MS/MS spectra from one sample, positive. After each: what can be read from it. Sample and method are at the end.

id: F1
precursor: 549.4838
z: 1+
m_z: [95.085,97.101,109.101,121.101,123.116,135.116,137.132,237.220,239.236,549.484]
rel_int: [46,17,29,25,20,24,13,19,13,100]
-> Fragment formulas: 109.101 C8H13+, 95.085 C7H11+. C35H65O4+; most likely C35H66O5 as [M+H-H2O]+. No structure assigned. Likely class: Glycerolipids. RT = 37.8 min

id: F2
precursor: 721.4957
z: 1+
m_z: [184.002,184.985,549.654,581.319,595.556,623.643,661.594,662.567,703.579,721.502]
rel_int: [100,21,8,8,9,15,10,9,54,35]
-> Unknown. RT = 38.2 min

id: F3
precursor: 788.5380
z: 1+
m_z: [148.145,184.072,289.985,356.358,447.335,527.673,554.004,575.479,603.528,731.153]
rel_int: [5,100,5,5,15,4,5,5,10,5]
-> Ion formula C42H79NO10P+; adduct and structure open. Likely class: Glycerophospholipids. RT = 38.8 min

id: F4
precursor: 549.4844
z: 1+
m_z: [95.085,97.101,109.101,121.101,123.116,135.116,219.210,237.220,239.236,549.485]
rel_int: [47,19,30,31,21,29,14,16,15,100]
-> Peaks explained: 121.101 C9H13+, 95.085 C7H11+. Ion formula C35H65O4+; adduct and structure open. RT = 38.8 min

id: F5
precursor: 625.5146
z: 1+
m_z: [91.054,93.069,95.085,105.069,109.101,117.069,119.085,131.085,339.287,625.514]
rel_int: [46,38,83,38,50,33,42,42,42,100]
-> Fragments: 339.287 C21H39O3+, 131.085 C10H11+, 119.085 C9H11+, 109.101 C8H13+, 95.085 C7H11+, 91.054 C7H7+. Ion formula C41H69O4+; adduct and structure open. Likely class: Glycerolipids. RT = 38.9 min

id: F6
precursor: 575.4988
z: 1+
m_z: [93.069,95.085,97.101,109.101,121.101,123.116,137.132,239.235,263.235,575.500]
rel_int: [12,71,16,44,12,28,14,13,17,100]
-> Assigned ions: 263.235 C18H31O+, 137.132 C10H17+, 123.116 C9H15+, 109.101 C8H13+, 97.101 C7H13+, 95.085 C7H11+. Ion formula C37H67O4+; adduct and structure open. Likely class: Glycerolipids. RT = 39.1 min

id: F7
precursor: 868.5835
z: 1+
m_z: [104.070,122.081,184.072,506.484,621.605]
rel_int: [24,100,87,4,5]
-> Assigned ions: 184.072 C5H15NO4P+, 122.081 C4H12NO3+, 104.070 C4H10NO2+. The ion is best explained as C51H83NO8P+. RT = 39.1 min

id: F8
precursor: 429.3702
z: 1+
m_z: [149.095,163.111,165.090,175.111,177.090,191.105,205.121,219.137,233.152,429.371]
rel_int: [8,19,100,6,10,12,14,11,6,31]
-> Peaks explained: 205.121 C13H17O2+, 165.090 C10H13O2+, 163.111 C11H15O+. Ion formula C29H49O2+; adduct and structure open. Likely class: Prenol lipids. RT = 39.8 min

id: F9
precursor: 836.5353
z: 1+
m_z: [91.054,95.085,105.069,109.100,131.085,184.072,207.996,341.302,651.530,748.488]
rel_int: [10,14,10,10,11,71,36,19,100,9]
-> Fragments are those of a phosphatidylserine. Mass fits PS 40:6, C46H78NO10P, as [M+H]+. RT = 40.1 min

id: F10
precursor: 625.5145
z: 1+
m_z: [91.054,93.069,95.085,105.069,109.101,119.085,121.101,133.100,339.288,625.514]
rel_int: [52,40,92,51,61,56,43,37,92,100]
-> Assigned ions: 339.288 C21H39O3+, 119.085 C9H11+, 109.101 C8H13+, 105.069 C8H9+, 95.085 C7H11+, 91.054 C7H7+. C41H69O4+; most likely C41H70O5 as [M+H-H2O]+. No structure assigned. Likely class: Glycerolipids. RT = 41.0 min

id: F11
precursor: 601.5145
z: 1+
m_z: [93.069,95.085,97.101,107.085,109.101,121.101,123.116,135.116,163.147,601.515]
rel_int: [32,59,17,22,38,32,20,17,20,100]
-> Assigned ions: 121.101 C9H13+, 109.101 C8H13+, 95.085 C7H11+, 93.069 C7H9+. C39H69O4+; most likely C39H70O5 as [M+H-H2O]+. No structure assigned. Likely class: Glycerolipids. RT = 41.4 min

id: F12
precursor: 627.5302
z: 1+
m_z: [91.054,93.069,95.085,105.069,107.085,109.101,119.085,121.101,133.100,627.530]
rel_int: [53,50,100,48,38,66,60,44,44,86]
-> Peaks explained: 119.085 C9H11+, 109.101 C8H13+, 95.085 C7H11+, 91.054 C7H7+. C41H71O4+; most likely C41H72O5 as [M+H-H2O]+. No structure assigned. Likely class: Glycerolipids. RT = 41.9 min

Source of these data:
Source: Mus musculus
Mass spectrometer: LTQ Orbitrap Velos
Method: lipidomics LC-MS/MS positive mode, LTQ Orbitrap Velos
Material: lung
Time: 7 days
Title: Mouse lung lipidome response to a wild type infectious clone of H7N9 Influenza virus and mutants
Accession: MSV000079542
